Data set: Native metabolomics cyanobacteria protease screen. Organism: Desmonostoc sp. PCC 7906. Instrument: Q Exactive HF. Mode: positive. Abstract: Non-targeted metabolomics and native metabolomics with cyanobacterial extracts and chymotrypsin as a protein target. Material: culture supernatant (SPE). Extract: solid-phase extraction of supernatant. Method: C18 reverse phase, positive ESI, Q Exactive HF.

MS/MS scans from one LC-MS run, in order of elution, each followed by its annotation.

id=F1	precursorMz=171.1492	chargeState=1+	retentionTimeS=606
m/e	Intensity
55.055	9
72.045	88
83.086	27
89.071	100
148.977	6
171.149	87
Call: Ion C9H19N2O+, likely [M+H]+ of C9H18N2O; structure open.
Annotated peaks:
m/z 171.149 precursor
m/z 89.071 C3H9N2O+ (C6H10 lost)
m/z 83.086 C6H11+ (C3H8N2O lost)
m/z 72.045 C3H6NO+ (C6H13N lost)
m/z 55.055 C4H7+
Candidates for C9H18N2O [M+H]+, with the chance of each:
3-Cyclohexyl-1,1-dimethylurea, CN(C)C(=O)NC1CCCCC1: 28%
not listed: 72%

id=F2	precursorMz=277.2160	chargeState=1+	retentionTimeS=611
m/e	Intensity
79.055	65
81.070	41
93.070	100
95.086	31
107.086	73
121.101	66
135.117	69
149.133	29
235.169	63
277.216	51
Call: The ion is C18H29O2+.
Annotated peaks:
m/z 277.216 precursor
m/z 235.169 C15H23O2+ (C3H6 lost)
m/z 149.133 C11H17+
m/z 135.117 C10H15+
m/z 121.101 C9H13+
m/z 107.086 C8H11+
m/z 95.086 C7H11+
m/z 93.070 C7H9+
m/z 81.070 C6H9+
m/z 79.055 C6H7+

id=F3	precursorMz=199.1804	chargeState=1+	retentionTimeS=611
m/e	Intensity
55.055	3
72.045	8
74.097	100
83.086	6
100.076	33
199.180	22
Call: Ion C11H23N2O+, likely [M+H]+ of C11H22N2O; structure open.
Annotated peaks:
m/z 199.180 precursor
m/z 100.076 C5H10NO+ (C6H13N lost)
m/z 83.086 C6H11+
m/z 74.097 C4H12N+
m/z 72.045 C3H6NO+
Candidates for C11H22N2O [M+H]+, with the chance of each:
3-cyclohexyl-1,1-diethylurea, CCN(CC)C(=O)NC1CCCCC1: 20%
not listed: 80%

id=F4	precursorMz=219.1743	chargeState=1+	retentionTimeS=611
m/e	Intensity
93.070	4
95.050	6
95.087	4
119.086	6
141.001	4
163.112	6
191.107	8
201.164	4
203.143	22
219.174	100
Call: The ion is C15H23O+.
Annotated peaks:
m/z 219.174 precursor
m/z 203.143 C14H19O+ (CH4 lost)
m/z 201.164 C15H21+ (H2O lost)
m/z 163.112 C11H15O+ (C4H8 lost)
m/z 119.086 C9H11+
m/z 95.087 C7H11+
m/z 95.050 C6H7O+
m/z 93.070 C7H9+

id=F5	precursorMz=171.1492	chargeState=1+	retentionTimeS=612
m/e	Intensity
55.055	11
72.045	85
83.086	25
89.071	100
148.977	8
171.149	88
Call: Ion C9H19N2O+, likely [M+H]+ of C9H18N2O; structure open.
Annotated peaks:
m/z 171.149 precursor
m/z 89.071 C3H9N2O+ (C6H10 lost)
m/z 83.086 C6H11+ (C3H8N2O lost)
m/z 72.045 C3H6NO+ (C6H13N lost)
m/z 55.055 C4H7+
Candidates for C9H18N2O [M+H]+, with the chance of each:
3-Cyclohexyl-1,1-dimethylurea, CN(C)C(=O)NC1CCCCC1: 28%
not listed: 72%

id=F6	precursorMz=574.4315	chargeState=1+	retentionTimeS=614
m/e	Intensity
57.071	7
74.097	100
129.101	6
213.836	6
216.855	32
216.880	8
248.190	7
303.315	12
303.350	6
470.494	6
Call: Unknown.

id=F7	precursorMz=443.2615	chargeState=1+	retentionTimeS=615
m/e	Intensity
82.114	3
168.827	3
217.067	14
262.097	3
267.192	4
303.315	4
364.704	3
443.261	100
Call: No confident match or formula.

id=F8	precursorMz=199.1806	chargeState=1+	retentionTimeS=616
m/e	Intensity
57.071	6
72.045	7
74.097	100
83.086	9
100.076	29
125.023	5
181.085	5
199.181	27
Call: Ion C11H23N2O+, likely [M+H]+ of C11H22N2O; structure open. Class: Organic carbonic acids and derivatives.
Annotated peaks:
m/z 199.181 precursor
m/z 100.076 C5H10NO+ (C6H13N lost)
m/z 83.086 C6H11+
m/z 74.097 C4H12N+
m/z 72.045 C3H6NO+
m/z 57.071 C4H9+
Candidates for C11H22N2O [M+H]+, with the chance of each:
3-cyclohexyl-1,1-diethylurea, CCN(CC)C(=O)NC1CCCCC1: 20%
not listed: 80%

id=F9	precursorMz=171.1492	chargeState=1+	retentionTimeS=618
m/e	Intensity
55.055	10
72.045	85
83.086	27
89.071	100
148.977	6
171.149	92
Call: Ion C9H19N2O+, likely [M+H]+ of C9H18N2O; structure open.
Annotated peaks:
m/z 171.149 precursor
m/z 89.071 C3H9N2O+ (C6H10 lost)
m/z 83.086 C6H11+ (C3H8N2O lost)
m/z 72.045 C3H6NO+ (C6H13N lost)
m/z 55.055 C4H7+
Candidates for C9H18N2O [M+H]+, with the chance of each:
3-Cyclohexyl-1,1-dimethylurea, CN(C)C(=O)NC1CCCCC1: 28%
not listed: 72%

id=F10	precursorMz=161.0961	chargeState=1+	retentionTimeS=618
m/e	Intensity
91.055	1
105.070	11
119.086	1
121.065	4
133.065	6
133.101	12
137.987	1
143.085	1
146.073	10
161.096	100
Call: The ion is C11H13O+.
Annotated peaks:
m/z 161.096 precursor
m/z 146.073 C10H10O+•
m/z 143.085 C11H11+ (H2O lost)
m/z 133.101 C10H13+ (CO lost)
m/z 133.065 C9H9O+ (C2H4 lost)
m/z 121.065 C8H9O+ (C3H4 lost)
m/z 119.086 C9H11+ (C2H2O lost)
m/z 105.070 C8H9+ (C3H4O lost)
m/z 91.055 C7H7+ (C4H6O lost)

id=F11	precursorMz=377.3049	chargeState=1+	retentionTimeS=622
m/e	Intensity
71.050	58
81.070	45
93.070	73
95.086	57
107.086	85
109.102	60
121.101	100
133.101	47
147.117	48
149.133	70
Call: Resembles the [M+H-H2O]+ spectrum of FA 20:3 (m/z 289.2526); the precursor differs by +C4H8O2. That gives C24H41O3+. The formula is firmer than the structure.
Annotated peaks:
m/z 149.133 C11H17+
m/z 147.117 C11H15+
m/z 133.101 C10H13+
m/z 121.101 C9H13+
m/z 109.102 C8H13+
m/z 107.086 C8H11+
m/z 95.086 C7H11+
m/z 93.070 C7H9+
m/z 81.070 C6H9+

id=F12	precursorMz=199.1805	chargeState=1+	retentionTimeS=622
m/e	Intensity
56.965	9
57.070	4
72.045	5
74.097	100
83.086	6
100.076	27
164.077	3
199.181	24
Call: Ion C11H23N2O+, likely [M+H]+ of C11H22N2O; structure open. Class: Organic carbonic acids and derivatives.
Annotated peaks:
m/z 199.181 precursor
m/z 100.076 C5H10NO+ (C6H13N lost)
m/z 83.086 C6H11+
m/z 74.097 C4H12N+
m/z 72.045 C3H6NO+
m/z 57.070 C4H9+
Candidates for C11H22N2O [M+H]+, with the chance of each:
3-cyclohexyl-1,1-diethylurea, CCN(CC)C(=O)NC1CCCCC1: 20%
not listed: 80%

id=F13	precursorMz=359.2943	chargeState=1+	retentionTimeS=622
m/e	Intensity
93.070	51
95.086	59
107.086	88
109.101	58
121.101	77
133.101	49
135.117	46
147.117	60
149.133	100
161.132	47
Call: The ion is C24H39O2+. Class: Steroids and steroid derivatives.
Annotated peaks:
m/z 161.132 C12H17+
m/z 149.133 C11H17+
m/z 147.117 C11H15+
m/z 135.117 C10H15+
m/z 133.101 C10H13+
m/z 121.101 C9H13+
m/z 109.101 C8H13+
m/z 107.086 C8H11+
m/z 95.086 C7H11+
m/z 93.070 C7H9+

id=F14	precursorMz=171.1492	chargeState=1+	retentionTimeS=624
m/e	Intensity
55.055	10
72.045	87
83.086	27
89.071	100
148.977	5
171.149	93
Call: Ion C9H19N2O+, likely [M+H]+ of C9H18N2O; structure open.
Annotated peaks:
m/z 171.149 precursor
m/z 89.071 C3H9N2O+ (C6H10 lost)
m/z 83.086 C6H11+ (C3H8N2O lost)
m/z 72.045 C3H6NO+ (C6H13N lost)
m/z 55.055 C4H7+
Candidates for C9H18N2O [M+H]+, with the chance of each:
3-Cyclohexyl-1,1-dimethylurea, CN(C)C(=O)NC1CCCCC1: 28%
not listed: 72%

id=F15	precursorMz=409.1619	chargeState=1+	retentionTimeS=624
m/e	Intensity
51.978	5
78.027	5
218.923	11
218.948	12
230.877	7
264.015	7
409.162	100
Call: No confident match or formula.

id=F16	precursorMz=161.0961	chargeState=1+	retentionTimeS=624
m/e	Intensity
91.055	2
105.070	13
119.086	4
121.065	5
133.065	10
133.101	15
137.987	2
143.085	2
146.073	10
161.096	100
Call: The ion is C11H13O+.
Annotated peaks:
m/z 161.096 precursor
m/z 146.073 C10H10O+•
m/z 143.085 C11H11+ (H2O lost)
m/z 133.101 C10H13+ (CO lost)
m/z 133.065 C9H9O+ (C2H4 lost)
m/z 121.065 C8H9O+ (C3H4 lost)
m/z 119.086 C9H11+ (C2H2O lost)
m/z 105.070 C8H9+ (C3H4O lost)
m/z 91.055 C7H7+ (C4H6O lost)

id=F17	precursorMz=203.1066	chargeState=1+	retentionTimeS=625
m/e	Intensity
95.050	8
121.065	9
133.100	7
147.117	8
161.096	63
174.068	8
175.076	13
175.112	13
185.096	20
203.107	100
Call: The ion is C13H15O2+.
Annotated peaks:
m/z 203.107 precursor
m/z 185.096 C13H13O+ (H2O lost)
m/z 175.112 C12H15O+ (CO lost)
m/z 175.076 C11H11O2+ (C2H4 lost)
m/z 174.068 C11H10O2+•
m/z 161.096 C11H13O+ (C2H2O lost)
m/z 147.117 C11H15+ (C2O2 lost)
m/z 121.065 C8H9O+ (C5H6O lost)
m/z 95.050 C6H7O+

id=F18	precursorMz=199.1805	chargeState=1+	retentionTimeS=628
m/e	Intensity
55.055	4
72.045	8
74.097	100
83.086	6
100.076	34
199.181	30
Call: Ion C11H23N2O+, likely [M+H]+ of C11H22N2O; structure open. Class: Organic carbonic acids and derivatives.
Annotated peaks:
m/z 199.181 precursor
m/z 100.076 C5H10NO+ (C6H13N lost)
m/z 83.086 C6H11+
m/z 74.097 C4H12N+
m/z 72.045 C3H6NO+
Candidates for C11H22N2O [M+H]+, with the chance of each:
3-cyclohexyl-1,1-diethylurea, CCN(CC)C(=O)NC1CCCCC1: 20%
not listed: 80%

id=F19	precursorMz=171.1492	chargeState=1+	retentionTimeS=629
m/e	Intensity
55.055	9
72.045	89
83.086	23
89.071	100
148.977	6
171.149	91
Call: Ion C9H19N2O+, likely [M+H]+ of C9H18N2O; structure open.
Annotated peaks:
m/z 171.149 precursor
m/z 89.071 C3H9N2O+ (C6H10 lost)
m/z 83.086 C6H11+ (C3H8N2O lost)
m/z 72.045 C3H6NO+ (C6H13N lost)
m/z 55.055 C4H7+
Candidates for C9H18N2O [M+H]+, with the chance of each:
3-Cyclohexyl-1,1-dimethylurea, CN(C)C(=O)NC1CCCCC1: 28%
not listed: 72%

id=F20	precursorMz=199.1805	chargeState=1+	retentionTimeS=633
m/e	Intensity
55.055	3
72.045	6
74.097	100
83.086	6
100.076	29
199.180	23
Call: Ion C11H23N2O+, likely [M+H]+ of C11H22N2O; structure open. Class: Organic carbonic acids and derivatives.
Annotated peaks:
m/z 199.180 precursor
m/z 100.076 C5H10NO+ (C6H13N lost)
m/z 83.086 C6H11+
m/z 74.097 C4H12N+
m/z 72.045 C3H6NO+
Candidates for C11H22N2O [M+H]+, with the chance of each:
3-cyclohexyl-1,1-diethylurea, CCN(CC)C(=O)NC1CCCCC1: 20%
not listed: 80%
